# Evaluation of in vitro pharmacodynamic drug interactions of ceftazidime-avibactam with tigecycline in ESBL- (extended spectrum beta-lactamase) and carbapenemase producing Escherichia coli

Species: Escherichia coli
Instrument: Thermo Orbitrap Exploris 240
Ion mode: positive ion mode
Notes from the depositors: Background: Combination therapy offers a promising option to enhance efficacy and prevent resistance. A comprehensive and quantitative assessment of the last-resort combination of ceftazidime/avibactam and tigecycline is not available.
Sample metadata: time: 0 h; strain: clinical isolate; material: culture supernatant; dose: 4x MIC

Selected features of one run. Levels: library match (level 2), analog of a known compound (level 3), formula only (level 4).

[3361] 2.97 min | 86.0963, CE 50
40.9463 1
41.0385 22 C3H5+ (C2H7N lost)
42.0338 4 C2H4N+ (C3H8 lost)
42.9131 1
43.0542 17 C3H7+ (C2H5N lost)
44.0494 75 C2H6N+ (C3H6 lost)
57.0572 7
58.0651 3 C3H8N+ (C2H4 lost)
68.0497 1
69.0331 2
69.0698 32 C5H9+ (NH3 lost)
81.1098 1
86.0964 100 C5H12N+ (precursor)
Interpretation: The ion is C5H12N+. May be an in-source fragment.

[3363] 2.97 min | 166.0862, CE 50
68.0493 1
79.0540 2
81.0447 2
83.0604 6
91.0543 1
93.0447 3
93.0698 3
95.0601 5
103.0542 14 C8H7+ (CH5NO2 lost)
107.0491 3
110.0712 22
120.0807 100 C8H10N+ (CH2O2 lost)
131.0491 3
166.0860 1 C9H12NO2+ (precursor)
Interpretation: The ion is C9H12NO2+. May be an in-source fragment.

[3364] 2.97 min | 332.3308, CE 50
56.0494 2
58.0651 42 C3H8N+
60.0444 4
69.0698 3
72.0807 5 C4H10N+
74.0600 8
86.0964 32 C5H12N+
91.0542 100 C7H7+
101.0710 4
128.1067 2
173.1284 10
187.1440 10
240.2689 22 C16H34N+ (C7H8 lost)
332.3313 36 C23H42N+ (precursor)
Interpretation: [M]+ of C23H42N: Benzyl-dimethyl-tetradecylammonium, CCCCCCCCCCCCCC[N+](C)(C)Cc1ccccc1, or an isomer much like it.
Structure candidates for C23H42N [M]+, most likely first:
  Benzyl-dimethyl-tetradecylammonium, CCCCCCCCCCCCCC[N+](C)(C)Cc1ccccc1: 0.91
  something else: 0.09

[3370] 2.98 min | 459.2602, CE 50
70.0650 100 C4H8N+
72.0806 16 C4H10N+
86.0966 7 C5H12N+
98.0602 8 C5H8NO+
126.0550 3
169.1336 6 C9H17N2O+
197.1296 3
220.0302 2
263.1395 12 C14H19N2O3+
360.1932 11
Interpretation: Ion C24H35N4O5+, likely [M+H]+ of C24H34N4O5; structure open. Likely class: Polypeptides.
Structure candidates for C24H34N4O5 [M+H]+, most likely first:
  CC(C)C(N)C(=O)N1CCCC1C(=O)N1CCCC1C(=O)NC(Cc1ccccc1)C(=O)O (in silico): 0.22
  something else: 0.78

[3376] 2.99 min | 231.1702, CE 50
55.0541 13 C4H7+
69.0697 9
70.0650 2 C4H8N+
72.0807 100 C4H10N+
86.0964 90 C5H12N+
132.1015 3 C6H14NO2+ (C5H9NO lost)
Interpretation: [M+H]+ of ValylIsoleucine (C11H22N2O3); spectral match. O=C(NC(C(=O)O)C(C)CC)C(N)C(C)C Regioisomers cannot be ruled out by MS2.

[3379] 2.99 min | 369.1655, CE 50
68.0493 8 C4H6N+
69.0333 10 C4H5O+
70.0650 100 C4H8N+
86.0964 8 C5H12N+
97.0283 62 C5H5O2+
113.0233 14 C5H5O3+
120.0806 15 C8H10N+
122.0962 5 C8H12N+
138.0914 6 C8H12NO+
148.0755 7 C9H10NO+
164.0704 7 C9H10NO2+
166.0862 97 C9H12NO2+
210.0760 81 C10H12NO4+
325.1755 14 C16H25N2O5+ (CO2 lost)
Interpretation: Ion C17H25N2O7+, likely [M+H]+ of C17H24N2O7; structure open. Likely class: Carboxylic acids and derivatives.

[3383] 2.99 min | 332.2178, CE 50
56.0494 3
58.0650 40 C3H8N+
60.0444 4 C2H6NO+
69.0699 4
72.0805 5 C4H10N+
74.0600 10 C3H8NO+
86.0964 35 C5H12N+
91.0542 100 C7H7+
101.0710 4
128.1074 2
142.1225 3
173.1286 11 C8H17N2O2+
187.1444 14 C9H19N2O2+
240.2686 24
Interpretation: Ion C15H30N3O5+, likely [M+H]+ of C15H29N3O5; structure open.
Structure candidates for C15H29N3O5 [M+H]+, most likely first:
  Ile-Thr-Val, CCC(C)C(N)C(=O)NC(C(=O)NC(C(=O)O)C(C)C)C(C)O: 0.50
  Leu-Thr-Val, CC(C)CC(N)C(=O)NC(C(=O)NC(C(=O)O)C(C)C)C(C)O: 0.08
  something else: 0.42

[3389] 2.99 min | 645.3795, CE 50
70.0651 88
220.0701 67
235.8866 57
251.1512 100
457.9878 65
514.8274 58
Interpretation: No annotation.

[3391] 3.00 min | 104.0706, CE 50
42.0337 3
44.0494 3
45.0334 35 C2H5O+ (C2H5NO lost)
45.0572 2
56.0494 14 C3H6N+ (CH4O2 lost)
58.0650 11 C3H8N+ (CH2O2 lost)
59.0729 4
60.0807 100 C3H10N+ (CO2 lost)
61.0106 12
Interpretation: Ion C4H10NO2+, likely [M+H]+ of C4H9NO2; structure open.
Structure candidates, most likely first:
  3-aminoisobutanoic acid, CC(CN)C(=O)O as [M+H]+: 0.10
  carboxy(trimethyl)azanium, C[N+](C)(C)C(=O)O as [M]+: 0.06
  gamma-Aminobutyric acid, NCCCC(=O)O as [M+H]+: 0.04
  something else: 0.80

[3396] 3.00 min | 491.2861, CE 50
70.0650 100 C4H8N+
72.0807 7 C4H10N+
91.0541 3
119.0488 2
136.0756 26 C8H10NO+
183.1500 1
229.1546 35 C11H21N2O3+
235.1440 5 C13H19N2O2+
Interpretation: The ion is C25H39N4O6+.

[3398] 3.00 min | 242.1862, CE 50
69.0698 11 C5H9+
84.0807 55 C5H10N+
85.0396 27 C3H5N2O+
86.0964 41 C5H12N+
96.0807 7 C6H10N+
112.0756 22 C6H10NO+
113.0343 8 C4H5N2O2+
113.1073 24 C6H13N2+
129.1022 5 C6H13N2O+
141.1022 42 C7H13N2O+
152.1432 16 C10H18N+ (C2H6N2O2 lost)
197.1648 26 C11H21N2O+ (CH3NO lost)
225.1597 100 C12H21N2O2+ (NH3 lost)
242.1863 26 C12H24N3O2+ (precursor)
Interpretation: Ion C12H24N3O2+, likely [M+H]+ of C12H23N3O2; structure open.
Structure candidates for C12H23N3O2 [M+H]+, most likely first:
  3-(4-aminobutyl)-6-(2-methylpropyl)piperazine-2,5-dione, CC(C)CC1NC(=O)C(CCCCN)NC1=O: 0.34
  3-(4-aminobutyl)-6-[(2S)-butan-2-yl]piperazine-2,5-dione, CCC(C)C1NC(=O)C(CCCCN)NC1=O (in silico): 0.12
  something else: 0.54

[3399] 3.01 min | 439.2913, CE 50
69.0697 1
70.0650 100 C4H8N+
86.0963 17 C5H12N+
98.0600 10 C5H8NO+
126.0548 4
183.1492 7 C10H19N2O+
211.1437 3
229.1547 18 C11H21N2O3+
326.2072 13 C16H28N3O4+
Interpretation: Ion C22H39N4O5+, likely [M+H]+ of C22H38N4O5; structure open.
Structure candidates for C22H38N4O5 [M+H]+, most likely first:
  CC(C)CC(N)C(=O)N1CCCC1C(=O)N1CCCC1C(=O)NC(CC(C)C)C(=O)O: 0.04
  CCC(C)C(NC(=O)C1CCCN1C(=O)C1CCCN1C(=O)C(N)CC(C)C)C(=O)O (in silico): 0.04
  CCC(C)C(N)C(=O)N1CCCC1C(=O)N1CCCC1C(=O)NC(C(=O)O)C(C)CC (in silico): 0.03
  CCC(C)C(N)C(=O)N1CCCC1C(=O)N1CCCC1C(=O)NC(CC(C)C)C(=O)O (in silico): 0.03
  something else: 0.86

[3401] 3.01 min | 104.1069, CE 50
42.0338 1
44.0494 1 C2H6N+ (C3H8O lost)
45.0334 9 C2H5O+ (C3H9N lost)
56.0494 4
58.0650 3 C3H8N+ dimethyliminium
59.0729 1
60.0807 25 C3H10N+ protonated trimethylamine
61.0105 3
104.1069 100 C5H14NO+ (precursor)
Interpretation: Level 2: Choline | C5H14NO | [M]+ | C[N+](C)(C)CCO

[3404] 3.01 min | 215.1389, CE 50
55.0541 2 C4H7+
56.0494 6
68.0496 1
69.0696 2 C5H9+
70.0650 100 C4H8N+ pyrrolinium (proline/pyrrolidine immonium)
72.0807 13 C4H10N+ valine immonium
74.0600 6 C3H8NO+
84.0443 5 C4H6NO+
86.0963 7 C5H12N+
116.0706 9 C5H10NO2+ (*NC(C(=O)O)C(C)C)
132.0657 2
141.1025 1
169.1337 2 C9H17N2O+ (CH2O2 lost)
215.1386 5 C10H19N2O3+ (precursor)
Interpretation: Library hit: H-Pro-Val-OH; C10H18N2O3; [M+H]+; CC(C)C(NC(=O)C1CCCN1)C(=O)O.

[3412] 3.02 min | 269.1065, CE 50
56.0494 16 C3H6N+
81.0447 11 C4H5N2+
82.0525 15
83.0603 9 C4H7N2+
95.0603 21 C5H7N2+
110.0712 100 C5H8N3+
120.0556 11 C6H6N3+
148.0869 35 C8H10N3+
165.0772 16 C7H9N4O+
166.0609 13 C7H8N3O2+
193.1082 23 C9H13N4O+ (C2H4OS lost)
196.0906 11 C9H14N3S+ (C2H3NO2 lost)
221.1033 38 C10H13N4O2+ (CH4S lost)
269.1067 46 C11H17N4O2S+ (precursor)
Interpretation: Ion C11H17N4O2S+, likely [M+H]+ of C11H16N4O2S; structure open. Likely class: Carboxylic acids and derivatives.
Structure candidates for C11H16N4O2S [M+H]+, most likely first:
  CSCCC1NC(=O)C(Cc2cnc[nH]2)NC1=O (in silico): 0.17
  something else: 0.83

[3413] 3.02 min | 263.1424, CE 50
56.0494 28 C3H6N+
61.0106 18 C2H5S+
69.0700 2
70.0650 100 C4H8N+
72.0805 2
74.0599 2
86.0964 16 C5H12N+
91.0542 2
104.0528 19 C4H10NS+
116.0706 7 C5H10NO2+
120.0807 12 C8H10N+
132.1019 1
136.0758 7 C8H10NO+
215.1398 1
Interpretation: Ion C11H23N2O3S+, likely [M+H]+ of C11H22N2O3S; structure open. Likely class: Carboxylic acids and derivatives.
Structure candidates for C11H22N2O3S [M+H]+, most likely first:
  methionylisoleucine, CCC(C)C(NC(=O)C(N)CCSC)C(=O)O: 0.42
  something else: 0.58

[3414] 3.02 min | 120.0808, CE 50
42.0338 2 C2H4N+ (C6H6 lost)
56.0494 10 C3H6N+ (C5H4 lost)
74.0600 11
77.0385 3 C6H5+ (C2H5N lost)
84.0442 1
91.0542 5 C7H7+ (CH3N lost)
93.0698 9 C7H9+ (HCN lost)
95.0490 1
102.0549 2
103.0542 46 C8H7+ (NH3 lost)
105.0448 2
118.0652 1
120.0807 100 C8H10N+ (precursor)
Interpretation: The ion is C8H10N+.

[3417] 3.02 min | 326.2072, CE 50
70.0650 100 C4H8N+
71.0684 1
72.0807 3
84.0442 1
86.0962 5 C5H12N+
97.0282 3
98.0602 3
116.0707 4
126.0551 1
166.0864 2
167.0889 3
181.0977 1
183.1491 11 C10H19N2O+
229.1548 12 C11H21N2O3+ (C5H7NO lost)
Interpretation: Ion C16H28N3O4+, likely [M+H]+ of C16H27N3O4; structure open.
Structure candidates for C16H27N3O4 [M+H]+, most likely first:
  Pro-Ile-Pro, CCC(C)C(NC(=O)C1CCCN1)C(=O)N1CCCC1C(=O)O: 0.16
  Ile-Pro-Pro, CCC(C)C(N)C(=O)N1CCCC1C(=O)N1CCCC1C(=O)O: 0.08
  Pro-Leu-Pro, CC(C)CC(NC(=O)C1CCCN1)C(=O)N1CCCC1C(=O)O: 0.07
  something else: 0.69

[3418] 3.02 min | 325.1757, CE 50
68.0495 4 C4H6N+
69.0335 16 C4H5O+
70.0650 100 C4H8N+
86.0966 5 C5H12N+
97.0284 90 C5H5O2+
110.0715 6
120.0804 12 C8H10N+
122.0965 7 C8H12N+
138.0913 18 C8H12NO+
166.0862 95 C9H12NO2+
180.0783 4
182.1192 3
279.1697 8 C15H23N2O3+ (CH2O2 lost)
325.1759 23 C16H25N2O5+ (precursor)
Interpretation: Ion C16H25N2O5+, likely [M+H]+ of C16H24N2O5; structure open.

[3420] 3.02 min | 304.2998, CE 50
58.0650 36 C3H8N+
70.0650 2
86.0805 1
91.0541 100 C7H7+
98.0603 3
120.0811 4
200.1066 2
206.8888 1
212.2376 20 C14H30N+ (C7H8 lost)
217.1337 4
245.1287 7
259.1444 2
304.2995 34 C21H38N+ (precursor)
Interpretation: The ion is C21H38N+.
